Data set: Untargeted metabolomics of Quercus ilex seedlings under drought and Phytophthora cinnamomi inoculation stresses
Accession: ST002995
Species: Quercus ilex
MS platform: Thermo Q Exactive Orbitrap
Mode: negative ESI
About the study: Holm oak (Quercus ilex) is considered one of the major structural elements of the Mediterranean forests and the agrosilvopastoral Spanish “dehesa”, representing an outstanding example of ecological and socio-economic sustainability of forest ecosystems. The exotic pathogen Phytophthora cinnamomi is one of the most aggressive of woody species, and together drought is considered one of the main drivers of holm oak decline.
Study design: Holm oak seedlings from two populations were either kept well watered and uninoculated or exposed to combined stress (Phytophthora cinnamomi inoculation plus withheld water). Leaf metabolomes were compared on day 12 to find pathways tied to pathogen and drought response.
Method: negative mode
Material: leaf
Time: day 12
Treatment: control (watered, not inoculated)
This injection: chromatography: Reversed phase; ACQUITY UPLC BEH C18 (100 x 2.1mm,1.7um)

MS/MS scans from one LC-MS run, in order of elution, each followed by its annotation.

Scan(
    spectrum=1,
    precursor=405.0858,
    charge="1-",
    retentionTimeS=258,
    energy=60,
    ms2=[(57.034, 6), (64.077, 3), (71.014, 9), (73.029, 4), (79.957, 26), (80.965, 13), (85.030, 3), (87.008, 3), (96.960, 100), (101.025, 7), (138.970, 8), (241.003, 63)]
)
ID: C16H21O10S-; most likely C16H22O10S as [M-H]-. No structure assigned.
Assigned peaks: 241.003 C6H9O8S- (C10H12O2 lost); 138.970 C2H3O5S-; 101.025 C4H5O3-; 96.960 HO4S-; 80.965 HO3S-; 71.014 C3H3O2-; 57.034 C3H5O-

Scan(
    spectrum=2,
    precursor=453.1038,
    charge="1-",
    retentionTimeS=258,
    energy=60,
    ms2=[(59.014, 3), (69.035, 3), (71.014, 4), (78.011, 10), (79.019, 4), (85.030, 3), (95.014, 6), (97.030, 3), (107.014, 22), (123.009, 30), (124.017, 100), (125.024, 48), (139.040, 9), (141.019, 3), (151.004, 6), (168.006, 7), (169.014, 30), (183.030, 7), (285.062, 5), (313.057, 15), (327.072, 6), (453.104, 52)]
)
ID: The ion is C20H21O12-. Class: Organooxygen compounds.
Assigned peaks: 453.104 precursor; 327.072 C14H15O9- (C6H6O3 lost); 313.057 C13H13O9- (C7H8O3 lost); 285.062 C12H13O8- (C8H8O4 lost); 183.030 C8H7O5-; 169.014 C7H5O5-; 139.040 C7H7O3-; 125.024 C6H5O3-; 124.017 C6H4O3-•; 95.014 C5H3O2-; 71.014 C3H3O2-

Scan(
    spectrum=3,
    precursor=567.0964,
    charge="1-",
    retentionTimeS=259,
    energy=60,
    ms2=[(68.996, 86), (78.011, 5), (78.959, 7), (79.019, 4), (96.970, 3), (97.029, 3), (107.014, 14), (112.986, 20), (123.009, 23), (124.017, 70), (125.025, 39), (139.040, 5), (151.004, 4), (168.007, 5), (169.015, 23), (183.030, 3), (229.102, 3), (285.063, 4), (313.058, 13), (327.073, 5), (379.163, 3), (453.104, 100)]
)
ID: The ion is C22H22F3O14-. Class: Organooxygen compounds. Another ion of the same compound would help confirm this.
Assigned peaks: 125.025 C6H5O3-; 124.017 C6H4O3-•; 112.986 C2F3O2-; 68.996 CF3-

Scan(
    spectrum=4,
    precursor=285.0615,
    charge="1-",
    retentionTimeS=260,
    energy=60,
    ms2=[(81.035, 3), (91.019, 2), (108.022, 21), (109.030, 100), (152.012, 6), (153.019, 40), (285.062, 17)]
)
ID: C12H13O8-; most likely C12H14O8 as [M-H]-. No structure assigned.
Structure candidates for C12H14O8 [M-H]-, most likely first: O=C(O)c1ccc(OC2OCC(O)C(O)C2O)c(O)c1 (in silico) 14%; O=C(O)c1ccc(O)c(OC2OCC(O)C(O)C2O)c1 10%; Dihydrobenzoic acid pentose, O=C(OC1OCC(O)C(O)C1O)c1ccc(O)c(O)c1 8%; something else 68%
Assigned peaks: 285.062 precursor; 153.019 C7H5O4- (C5H8O4 lost); 109.030 C6H5O2- (C6H8O6 lost); 108.022 C6H4O2-•

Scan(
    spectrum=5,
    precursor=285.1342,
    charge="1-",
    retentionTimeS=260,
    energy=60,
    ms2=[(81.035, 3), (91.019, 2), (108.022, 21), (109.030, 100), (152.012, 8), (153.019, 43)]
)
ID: The ion is C14H21O6-.
Assigned peaks: 153.019 C7H5O4- (C7H16O2 lost); 109.030 C6H5O2- (C8H16O4 lost); 108.022 C6H4O2-•

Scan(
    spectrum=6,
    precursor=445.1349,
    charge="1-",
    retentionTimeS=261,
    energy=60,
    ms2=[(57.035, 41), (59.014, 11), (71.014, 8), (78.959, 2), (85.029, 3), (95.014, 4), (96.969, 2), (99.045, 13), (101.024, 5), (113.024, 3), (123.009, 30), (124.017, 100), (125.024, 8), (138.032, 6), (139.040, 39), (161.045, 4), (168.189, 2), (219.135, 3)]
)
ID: The ion is C19H25O12-. Class: Saccharolipids.
Assigned peaks: 161.045 C6H9O5-; 139.040 C7H7O3-; 125.024 C6H5O3-; 124.017 C6H4O3-•; 101.024 C4H5O3-; 99.045 C5H7O2-; 95.014 C5H3O2-; 71.014 C3H3O2-; 59.014 C2H3O2-; 57.035 C3H5O-

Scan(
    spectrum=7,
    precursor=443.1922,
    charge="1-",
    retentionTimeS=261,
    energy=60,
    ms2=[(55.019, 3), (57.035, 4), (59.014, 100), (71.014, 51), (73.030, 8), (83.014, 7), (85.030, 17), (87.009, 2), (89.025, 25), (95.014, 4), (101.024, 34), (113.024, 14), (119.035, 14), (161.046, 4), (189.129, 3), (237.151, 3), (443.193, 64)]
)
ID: The ion is C21H31O10-. Class: Prenol lipids.
Assigned peaks: 443.193 precursor; 119.035 C4H7O4-; 113.024 C5H5O3-; 101.024 C4H5O3-; 95.014 C5H3O2-; 89.025 C3H5O3-; 85.030 C4H5O2-; 83.014 C4H3O2-; 73.030 C3H5O2-; 71.014 C3H3O2-; 59.014 C2H3O2-

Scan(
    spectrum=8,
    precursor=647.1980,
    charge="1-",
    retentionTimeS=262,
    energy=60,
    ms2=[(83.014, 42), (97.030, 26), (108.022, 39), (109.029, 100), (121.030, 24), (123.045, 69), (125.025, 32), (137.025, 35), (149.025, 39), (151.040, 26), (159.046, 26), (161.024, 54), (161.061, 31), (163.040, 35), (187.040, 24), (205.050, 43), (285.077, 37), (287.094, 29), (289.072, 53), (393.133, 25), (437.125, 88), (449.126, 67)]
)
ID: C31H35O15-; most likely C31H36O15 as [M-H]-. No structure assigned.
Assigned peaks: 437.125 C24H21O8-; 289.072 C15H13O6-; 287.094 C16H15O5-; 285.077 C16H13O5-; 205.050 C11H9O4-; 187.040 C11H7O3-; 163.040 C9H7O3-; 161.061 C10H9O2-; 161.024 C9H5O3-; 159.046 C10H7O2-; 151.040 C8H7O3-; 149.025 C8H5O3-; 137.025 C7H5O3-; 125.025 C6H5O3-; 123.045 C7H7O2-; 121.030 C7H5O2-; 109.029 C6H5O2-; 108.022 C6H4O2-•; 97.030 C5H5O2-; 83.014 C4H3O2-

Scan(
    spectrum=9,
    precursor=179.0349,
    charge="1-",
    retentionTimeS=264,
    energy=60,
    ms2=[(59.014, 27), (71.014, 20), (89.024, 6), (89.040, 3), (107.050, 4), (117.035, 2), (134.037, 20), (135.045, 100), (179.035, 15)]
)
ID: The ion is C9H7O4-. May be an in-source fragment.
Assigned peaks: 179.035 precursor; 135.045 C8H7O2- (CO2 lost); 134.037 C8H6O2-•; 71.014 C3H3O2- (C6H4O2 lost); 59.014 C2H3O2- (C7H4O2 lost)

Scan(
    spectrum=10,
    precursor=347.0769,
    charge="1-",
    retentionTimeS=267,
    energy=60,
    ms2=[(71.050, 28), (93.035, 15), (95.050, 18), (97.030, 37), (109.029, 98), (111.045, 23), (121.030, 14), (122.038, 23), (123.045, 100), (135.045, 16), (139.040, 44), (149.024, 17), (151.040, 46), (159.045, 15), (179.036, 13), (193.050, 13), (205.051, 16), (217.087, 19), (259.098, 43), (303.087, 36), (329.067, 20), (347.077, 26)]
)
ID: The ion is C17H15O8-. Class: Flavonoids.
Assigned peaks: 347.077 precursor; 329.067 C17H13O7- (H2O lost); 303.087 C16H15O6- (CO2 lost); 259.098 C15H15O4- (C2O4 lost); 217.087 C13H13O3- (C4H2O5 lost); 205.051 C11H9O4- (C6H6O4 lost); 193.050 C10H9O4- (C7H6O4 lost); 179.036 C9H7O4- (C8H8O4 lost); 159.045 C10H7O2- (C7H8O6 lost); 151.040 C8H7O3- (C9H8O5 lost); 149.024 C8H5O3- (C9H10O5 lost); 139.040 C7H7O3-; 135.045 C8H7O2-; 123.045 C7H7O2-; 122.038 C7H6O2-•; 121.030 C7H5O2-; 111.045 C6H7O2-; 109.029 C6H5O2-; 97.030 C5H5O2-; 95.050 C6H7O-; 93.035 C6H5O-; 71.050 C4H7O-

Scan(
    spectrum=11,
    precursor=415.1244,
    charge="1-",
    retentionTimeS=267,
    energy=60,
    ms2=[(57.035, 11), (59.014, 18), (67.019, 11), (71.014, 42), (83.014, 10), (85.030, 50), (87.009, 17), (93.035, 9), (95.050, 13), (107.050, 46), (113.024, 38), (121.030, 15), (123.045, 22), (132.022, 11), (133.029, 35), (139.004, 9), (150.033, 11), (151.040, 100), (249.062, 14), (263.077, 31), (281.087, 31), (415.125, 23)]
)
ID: The ion is C18H23O11-.
Assigned peaks: 415.125 precursor; 263.077 C10H15O8- (C8H8O3 lost); 249.062 C9H13O8- (C9H10O3 lost); 151.040 C8H7O3-; 150.033 C8H6O3-•; 133.029 C8H5O2-; 123.045 C7H7O2-; 121.030 C7H5O2-; 113.024 C5H5O3-; 107.050 C7H7O-; 95.050 C6H7O-; 93.035 C6H5O-; 87.009 C3H3O3-; 85.030 C4H5O2-; 83.014 C4H3O2-; 71.014 C3H3O2-; 67.019 C4H3O-; 59.014 C2H3O2-; 57.035 C3H5O-

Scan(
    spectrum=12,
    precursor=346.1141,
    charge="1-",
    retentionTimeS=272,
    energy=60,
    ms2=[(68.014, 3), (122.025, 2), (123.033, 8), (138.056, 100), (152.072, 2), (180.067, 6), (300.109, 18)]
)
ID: The ion is C14H20NO9-.
Assigned peaks: 300.109 C13H18NO7- (CH2O2 lost); 180.067 C9H10NO3- (C5H10O6 lost); 138.056 C7H8NO2-

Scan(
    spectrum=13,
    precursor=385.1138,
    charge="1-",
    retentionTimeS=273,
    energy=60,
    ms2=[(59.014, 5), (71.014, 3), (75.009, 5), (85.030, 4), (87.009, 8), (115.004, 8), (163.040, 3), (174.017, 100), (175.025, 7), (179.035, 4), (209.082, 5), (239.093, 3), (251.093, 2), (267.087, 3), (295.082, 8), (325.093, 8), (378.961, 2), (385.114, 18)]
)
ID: C17H21O10-; most likely C17H22O10 as [M-H]-. No structure assigned.
Assigned peaks: 385.114 precursor; 325.093 C15H17O8- (C2H4O2 lost); 295.082 C14H15O7- (C3H6O3 lost); 209.082 C11H13O4- (C6H8O6 lost); 175.025 C6H7O6-; 174.017 C6H6O6-•; 115.004 C4H3O4-; 87.009 C3H3O3-; 75.009 C2H3O3-; 59.014 C2H3O2-

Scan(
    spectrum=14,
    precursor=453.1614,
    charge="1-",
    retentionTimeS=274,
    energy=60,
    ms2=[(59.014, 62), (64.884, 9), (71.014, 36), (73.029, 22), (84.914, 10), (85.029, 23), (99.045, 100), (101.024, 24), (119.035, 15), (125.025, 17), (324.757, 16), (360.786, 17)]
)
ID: The ion is C18H29O13-.
Assigned peaks: 125.025 C6H5O3-; 119.035 C4H7O4-; 101.024 C4H5O3-; 99.045 C5H7O2-; 85.029 C4H5O2-; 73.029 C3H5O2-; 71.014 C3H3O2-; 59.014 C2H3O2-

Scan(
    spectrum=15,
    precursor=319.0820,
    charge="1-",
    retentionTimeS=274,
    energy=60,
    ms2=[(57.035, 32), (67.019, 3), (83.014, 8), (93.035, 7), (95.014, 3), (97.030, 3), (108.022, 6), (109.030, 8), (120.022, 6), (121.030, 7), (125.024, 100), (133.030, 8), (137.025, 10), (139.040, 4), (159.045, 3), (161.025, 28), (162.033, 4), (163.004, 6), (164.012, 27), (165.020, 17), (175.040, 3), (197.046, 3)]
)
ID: C16H15O7-; most likely C16H16O7 as [M-H]-. No structure assigned.
Structure candidates for C16H16O7 [M-H]-, most likely first: COC1(O)Cc2c(O)cc(O)cc2OC1c1ccc(O)c(O)c1 19%; COC1(c2ccc(O)c(O)c2)Oc2cc(O)cc(O)c2CC1O 17%; COC1(O)c2ccc(O)cc2OC(c2ccc(O)c(O)c2)C1O 4%; something else 60%
Assigned peaks: 165.020 C8H5O4- (C8H10O3 lost); 161.025 C9H5O3- (C7H10O4 lost); 137.025 C7H5O3- (C9H10O4 lost); 133.030 C8H5O2- (C8H10O5 lost); 125.024 C6H5O3- (C10H10O4 lost); 121.030 C7H5O2- (C9H10O5 lost); 109.030 C6H5O2-; 93.035 C6H5O-; 83.014 C4H3O2-; 57.035 C3H5O-

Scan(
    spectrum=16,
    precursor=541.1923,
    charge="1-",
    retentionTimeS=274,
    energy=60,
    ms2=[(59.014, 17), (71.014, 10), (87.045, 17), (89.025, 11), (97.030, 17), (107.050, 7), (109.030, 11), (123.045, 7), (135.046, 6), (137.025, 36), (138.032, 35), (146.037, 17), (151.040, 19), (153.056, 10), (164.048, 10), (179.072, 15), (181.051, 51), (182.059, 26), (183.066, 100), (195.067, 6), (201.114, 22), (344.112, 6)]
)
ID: The ion is C25H33O13-.
Assigned peaks: 201.114 C10H17O4-; 195.067 C10H11O4-; 183.066 C9H11O4-; 182.059 C9H10O4-•; 181.051 C9H9O4-; 179.072 C10H11O3-; 153.056 C8H9O3-; 151.040 C8H7O3-; 146.037 C9H6O2-•; 138.032 C7H6O3-•; 137.025 C7H5O3-; 135.046 C8H7O2-; 123.045 C7H7O2-; 109.030 C6H5O2-; 107.050 C7H7O-; 97.030 C5H5O2-; 89.025 C3H5O3-; 87.045 C4H7O2-; 71.014 C3H3O2-; 59.014 C2H3O2-

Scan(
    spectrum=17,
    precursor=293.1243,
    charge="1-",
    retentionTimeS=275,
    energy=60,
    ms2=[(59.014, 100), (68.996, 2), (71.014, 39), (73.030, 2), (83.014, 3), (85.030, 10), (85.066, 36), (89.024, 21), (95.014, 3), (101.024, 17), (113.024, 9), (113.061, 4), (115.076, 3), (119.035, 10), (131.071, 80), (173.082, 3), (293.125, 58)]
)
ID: The ion is C12H21O8-.
Assigned peaks: 293.125 precursor; 131.071 C6H11O3- (C6H10O5 lost); 119.035 C4H7O4- (C8H14O4 lost); 113.024 C5H5O3- (C7H16O5 lost); 101.024 C4H5O3- (C8H16O5 lost); 89.024 C3H5O3-; 85.066 C5H9O-; 85.030 C4H5O2-; 71.014 C3H3O2-; 59.014 C2H3O2-

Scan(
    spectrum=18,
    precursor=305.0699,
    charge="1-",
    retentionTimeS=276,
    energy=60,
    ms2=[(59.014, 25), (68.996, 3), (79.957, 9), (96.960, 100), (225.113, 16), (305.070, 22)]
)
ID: C12H17O7S-; most likely C12H18O7S as [M-H]-. No structure assigned.
Structure candidates for C12H18O7S [M-H]-, most likely first: Sulfo jasmonate, O=C(O)CC1CCC(=O)C1CC=CCCOS(=O)(=O)O 30%; CC(C=CCC1C(=O)CCC1CC(=O)O)OS(=O)(=O)O 7%; something else 63%
Assigned peaks: 305.070 precursor; 225.113 C12H17O4- (SO3 lost); 96.960 HO4S-; 59.014 C2H3O2-

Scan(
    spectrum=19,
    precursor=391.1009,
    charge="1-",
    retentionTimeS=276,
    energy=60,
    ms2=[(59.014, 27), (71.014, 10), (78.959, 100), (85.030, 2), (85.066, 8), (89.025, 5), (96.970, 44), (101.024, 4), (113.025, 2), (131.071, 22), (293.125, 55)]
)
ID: Best ion formula, uncertain: C12H24O12P-.
Assigned peaks: 293.125 C12H21O8- (H3PO4 lost); 131.071 C6H11O3-; 101.024 C4H5O3-; 96.970 H2O4P-; 89.025 C3H5O3-; 85.066 C5H9O-; 78.959 O3P-; 71.014 C3H3O2-; 59.014 C2H3O2-

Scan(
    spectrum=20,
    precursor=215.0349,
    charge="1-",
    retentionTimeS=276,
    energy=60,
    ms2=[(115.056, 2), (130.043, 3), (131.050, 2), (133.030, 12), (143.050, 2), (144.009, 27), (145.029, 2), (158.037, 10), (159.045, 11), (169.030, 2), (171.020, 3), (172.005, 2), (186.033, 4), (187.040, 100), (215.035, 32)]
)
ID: C12H7O4-; most likely C12H8O4 as [M-H]-. No structure assigned.
Structure candidates for C12H8O4 [M-H]-, most likely first: 2-(2,5-dihydroxyphenyl)cyclohexa-2,5-diene-1,4-dione, O=C1C=CC(=O)C(c2cc(O)ccc2O)=C1 25%; O=C1C=CC(=O)C(c2cccc(O)c2O)=C1 (in silico) 6%; dibenzofuran-1,2,8-triol, Oc1ccc2oc3ccc(O)c(O)c3c2c1 4%; O=C1C=CC(=O)C(c2ccc(O)c(O)c2)=C1 (in silico) 4%; something else 61%
Assigned peaks: 215.035 precursor; 187.040 C11H7O3- (CO lost); 159.045 C10H7O2- (C2O2 lost); 158.037 C10H6O2-•; 133.030 C8H5O2- (C4H2O2 lost)
